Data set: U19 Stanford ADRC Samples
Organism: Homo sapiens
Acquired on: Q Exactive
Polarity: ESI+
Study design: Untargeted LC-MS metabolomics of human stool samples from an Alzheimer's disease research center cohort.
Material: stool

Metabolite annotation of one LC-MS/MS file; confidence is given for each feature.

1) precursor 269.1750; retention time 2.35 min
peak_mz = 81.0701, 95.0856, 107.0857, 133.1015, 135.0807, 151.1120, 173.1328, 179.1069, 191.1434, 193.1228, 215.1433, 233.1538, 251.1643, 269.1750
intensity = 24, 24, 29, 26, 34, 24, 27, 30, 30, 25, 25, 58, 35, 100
assignment = C6H9+, C7H11+, C8H11+, C10H13+, C9H11O+, C10H15O+, C13H17+ loss of C2H8O4, -, C13H19O+ loss of C2H6O3, C12H17O2+ loss of C3H8O2, C15H19O+ loss of 3 H2O, C15H21O2+ loss of 2 H2O, C15H23O3+ loss of H2O, precursor
Assignment: Level 3: related to the [M+H-H2O]+ ion of Dihydroartemisinin, CC1CCC2C(C)C(O)OC3OC4(C)CCC1C32OO4, with +H2 (+2.0157 Da). That gives C15H25O4+. The formula is firmer than the structure.

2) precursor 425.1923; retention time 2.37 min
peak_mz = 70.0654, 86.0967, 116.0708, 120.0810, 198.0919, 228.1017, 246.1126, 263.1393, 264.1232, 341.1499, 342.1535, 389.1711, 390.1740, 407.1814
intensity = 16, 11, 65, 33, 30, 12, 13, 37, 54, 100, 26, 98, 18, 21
assignment = C4H8N+, C5H12N+, C5H10NO2+, C8H10N+, C13H12NO+, C14H14NO2+, C14H16NO3+, C14H19N2O3+, C14H18NO4+, C19H21N2O4+ loss of CH8O4, -, C20H25N2O6+ loss of 2 H2O, -, C20H27N2O7+ loss of H2O
Assignment: Ion C20H29N2O8+, likely [M+H]+ of C20H28N2O8; structure open. Class: Carboxylic acids and derivatives.
Structure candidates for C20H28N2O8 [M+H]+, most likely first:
- 0.13 O=C(CNC(Cc1ccccc1)C(=O)N1CCCC1C(=O)O)C(O)C(O)C(O)CO (in silico)
- 0.04 O=C(O)C1CCCN1C(=O)C(Cc1ccccc1)NCC1(O)OC(CO)C(O)C1O (in silico)
- 0.83 other

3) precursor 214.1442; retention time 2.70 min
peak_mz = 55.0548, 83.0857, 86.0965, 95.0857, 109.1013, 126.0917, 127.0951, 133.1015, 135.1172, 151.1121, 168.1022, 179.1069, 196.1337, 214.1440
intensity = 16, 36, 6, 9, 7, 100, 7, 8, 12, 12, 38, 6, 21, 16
assignment = C4H7+, C6H11+, C5H12N+, C7H11+, C8H13+, C7H12NO+ loss of C4H8O2, -, C10H13+ loss of CH7NO3, C10H15+ loss of CH5NO3, C10H15O+ loss of CH5NO2, C9H14NO2+ loss of C2H6O, C11H15O2+ loss of H2O + NH3, C11H18NO2+ loss of H2O, precursor
Assignment: Ion formula C11H20NO3+; adduct and structure open.

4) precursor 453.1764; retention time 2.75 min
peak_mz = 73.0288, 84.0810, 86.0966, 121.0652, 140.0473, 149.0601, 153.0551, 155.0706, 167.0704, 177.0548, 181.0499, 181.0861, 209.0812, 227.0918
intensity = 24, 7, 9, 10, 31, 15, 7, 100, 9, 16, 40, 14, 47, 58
assignment = C3H5O2+, -, -, C8H9O+, C7H8O3+•, C9H9O2+, C8H9O3+, C8H11O3+, C9H11O3+, C10H9O3+, C9H9O4+, C10H13O3+, C11H13O4+, C11H15O5+
Assignment: Ion formula C22H29O10+; adduct and structure open. Class: Organooxygen compounds.

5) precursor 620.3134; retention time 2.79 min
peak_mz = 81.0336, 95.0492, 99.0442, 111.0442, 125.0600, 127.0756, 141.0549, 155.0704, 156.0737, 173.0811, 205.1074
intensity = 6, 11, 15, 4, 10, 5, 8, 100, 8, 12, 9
assignment = C5H5O+, C6H7O+, C5H7O2+, C6H7O2+, C7H9O2+, C7H11O2+, C7H9O3+, C8H11O3+, -, C8H13O4+, C9H17O5+
Assignment: Ion C25H50NO16+, likely [M+NH4]+ of C25H46O16; structure open. Class: Organooxygen compounds.
Structure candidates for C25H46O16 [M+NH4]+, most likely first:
- 0.04 COCC1OC(OC2C(COC)OC(OC)C(OC)C2OC)C(OC)C(OC)C1OC1OC(CO)C(O)C(O)C1O
- 0.04 COCC1OC(CO)C(OCC2OC(CO)C(COCC3OC(CO)C(COC)C(O)C3O)C(O)C2O)C(O)C1O
- 0.03 COCC1OC(O)C(OC)C(OC)C1OC1OC(COC)C(OC2OC(CO)C(O)C(OC)C2O)C(OC)C1OC (in silico)
- 0.89 other

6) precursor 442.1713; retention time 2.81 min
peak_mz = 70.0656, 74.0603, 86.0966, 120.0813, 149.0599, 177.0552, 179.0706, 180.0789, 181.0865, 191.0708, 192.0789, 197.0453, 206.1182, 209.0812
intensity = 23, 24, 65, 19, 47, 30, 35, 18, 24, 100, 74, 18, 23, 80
assignment = C4H8N+, C3H8NO+, C5H12N+, C8H10N+, C9H9O2+, C10H9O3+, C10H11O3+, C10H12O3+•, C10H13O3+, C11H11O3+, C11H12O3+•, C9H9O5+, C12H16NO2+, C11H13O4+
Assignment: Best ion formula, uncertain: C20H28NO10+.

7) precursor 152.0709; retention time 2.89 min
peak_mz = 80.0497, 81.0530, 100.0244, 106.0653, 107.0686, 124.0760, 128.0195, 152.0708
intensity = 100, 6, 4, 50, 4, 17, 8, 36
assignment = C5H6N+ loss of C3H4O2, -, -, C7H8N+ loss of CH2O2, -, C7H10NO+ loss of CO, -, precursor
Assignment: Ion formula C8H10NO2+; adduct and structure open.

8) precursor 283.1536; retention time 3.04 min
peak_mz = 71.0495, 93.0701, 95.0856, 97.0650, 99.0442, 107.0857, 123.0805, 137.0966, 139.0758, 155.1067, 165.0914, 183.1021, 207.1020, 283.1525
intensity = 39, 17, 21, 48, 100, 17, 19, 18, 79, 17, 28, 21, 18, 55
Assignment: Unknown.
